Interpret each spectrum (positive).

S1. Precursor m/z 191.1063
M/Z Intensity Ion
163.1117 1.00 C11H15O+ (loss of CO)
191.1068 0.83 C12H15O2+ (precursor)
145.1013 0.43 C11H13+ (loss of CH2O2)
173.0962 0.36 C12H13O+ (loss of H2O)
131.0859 0.26 C10H11+ (loss of C2H4O2)
121.1014 0.26
107.0857 0.24 C8H11+ (loss of C4H4O2)
147.1170 0.23 C11H15+ (loss of CO2)
119.0857 0.21 C9H11+ (loss of C3H4O2)
149.0960 0.20 C10H13O+ (loss of C2H2O)
135.1171 0.20 C10H15+ (loss of C2O2)
93.0699 0.19 C7H9+ (loss of C5H6O2)
91.0543 0.13 C7H7+
164.1154 0.13
Identity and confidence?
Ion formula C12H15O2+; adduct and structure open. (p = 1.00). It comes off at 3.1 min.

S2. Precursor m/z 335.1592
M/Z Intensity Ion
257.1282 1.00 C15H17N2O2+ (loss of C2H6O3)
303.1332 0.49 C16H19N2O4+ (loss of CH4O)
285.1228 0.28 C16H17N2O3+ (loss of CH6O2)
258.1314 0.19
304.1364 0.11
229.1337 0.10 C14H17N2O+
286.1260 0.07
243.1129 0.05 C14H15N2O2+ (loss of C3H8O3)
259.1444 0.05 C15H19N2O2+ (loss of C2H4O3)
166.0863 0.04
Annotation?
Ion C17H23N2O5+, likely [M+H]+ of C17H22N2O5; structure open. (p = 0.98). It comes off at 3.1 min.

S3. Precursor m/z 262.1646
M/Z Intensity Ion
227.1278 1.00 C12H19O4+ (loss of H2O + NH3)
191.1069 0.62 C12H15O2+ (loss of H9NO3)
181.1225 0.43 C11H17O2+ (loss of CH7NO3)
163.1117 0.30 C11H15O+ (loss of CH9NO4)
111.0442 0.28 C6H7O2+
228.1311 0.18
209.1174 0.17 C12H17O3+ (loss of 2 H2O + NH3)
153.1275 0.12 C10H17O+
109.1013 0.11 C8H13+
192.1104 0.11
216.1022 0.09
67.0546 0.07 C5H7+
145.1014 0.07 C11H13+
135.1171 0.06 C10H15+
What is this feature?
Ion C12H24NO5+, likely [M+NH4]+ of C12H20O5; structure open. (p = 0.99). It comes off at 3.1 min.
Structure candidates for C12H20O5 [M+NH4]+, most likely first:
- 4-Oxododecanedioic acid, O=C(O)CCCCCCCC(=O)CCC(=O)O (0.30)
- 6-Oxododecanedioic acid, O=C(O)CCCCCC(=O)CCCCC(=O)O (0.04)
- something else (0.66)

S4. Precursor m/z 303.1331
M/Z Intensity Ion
257.1282 1.00 C15H17N2O2+ (loss of CH2O2)
285.1228 0.21 C16H17N2O3+ (loss of H2O)
258.1327 0.19
229.1335 0.19 C14H17N2O+ (loss of C2H2O3)
303.1332 0.18 C16H19N2O4+ (precursor)
180.1020 0.10 C10H14NO2+
243.1129 0.05 C14H15N2O2+ (loss of C2H4O2)
286.1270 0.04
259.1438 0.04
230.1370 0.03
Best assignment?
Ion formula C16H19N2O4+; adduct and structure open. (p = 0.99). It comes off at 3.1 min.

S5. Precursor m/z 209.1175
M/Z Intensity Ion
111.0442 1.00 C6H7O2+ (loss of C6H10O)
83.0493 0.54 C5H7O+
163.1118 0.41 C11H15O+ (loss of CH2O2)
153.1275 0.39 C10H17O+ (loss of C2O2)
111.0806 0.37 C7H11O+ (loss of C5H6O2)
135.1171 0.29 C10H15+ (loss of C2H2O3)
121.1015 0.29
93.0699 0.28 C7H9+
67.0546 0.27 C5H7+
107.0857 0.25 C8H11+
181.1226 0.25 C11H17O2+ (loss of CO)
81.0701 0.22 C6H9+
191.1068 0.22 C12H15O2+ (loss of H2O)
145.1015 0.22 C11H13+ (loss of CH2O2 + H2O)
Identity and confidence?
Ion formula C12H17O3+; adduct and structure open. May be an in-source fragment. (p = 1.00). It comes off at 3.1 min.

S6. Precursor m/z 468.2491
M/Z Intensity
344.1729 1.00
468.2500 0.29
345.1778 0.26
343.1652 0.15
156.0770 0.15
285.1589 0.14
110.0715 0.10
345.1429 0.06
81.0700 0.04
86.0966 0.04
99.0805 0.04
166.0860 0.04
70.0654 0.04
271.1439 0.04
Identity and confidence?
No confident match or formula. It comes off at 3.1 min.

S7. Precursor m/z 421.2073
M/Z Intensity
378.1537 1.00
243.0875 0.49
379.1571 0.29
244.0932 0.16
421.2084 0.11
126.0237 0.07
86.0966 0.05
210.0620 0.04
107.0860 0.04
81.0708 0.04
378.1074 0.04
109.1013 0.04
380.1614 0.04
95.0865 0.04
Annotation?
No annotation. It comes off at 3.1 min.

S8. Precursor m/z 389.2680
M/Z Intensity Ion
149.0235 1.00 C8H5O3+
353.2477 0.41 C24H33O2+ (loss of 2 H2O)
247.1690 0.27 C16H23O2+
265.1794 0.21 C16H25O3+
95.0855 0.20 C7H11+
81.0700 0.20 C6H9+
371.2580 0.19 C24H35O3+ (loss of H2O)
159.1169 0.19 C12H15+
126.0222 0.16
71.0859 0.16 C5H11+
107.0857 0.15 C8H11+
145.1013 0.15 C11H13+
109.1013 0.14 C8H13+
121.1013 0.14
Identity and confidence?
Ion formula C24H37O4+; adduct and structure open. Class: Steroids and steroid derivatives. (p = 1.00). It comes off at 3.1 min.

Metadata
Source: Mus musculus
MS platform: Q-Exactive
Preparation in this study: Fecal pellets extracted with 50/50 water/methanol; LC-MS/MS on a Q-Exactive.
Treatment: room air control
Material: feces
Latitude and longitude as deposited: 32.84 N, 117.26 W
Medium: high-fat diet
Cage: 11
Time: collection 2
Setting: On counter
Extract: 50/50 water/methanol
Dose: 4 weeks
Genotype: LDLR knockout
Study: Mouse Fecal Metabolites
Accession: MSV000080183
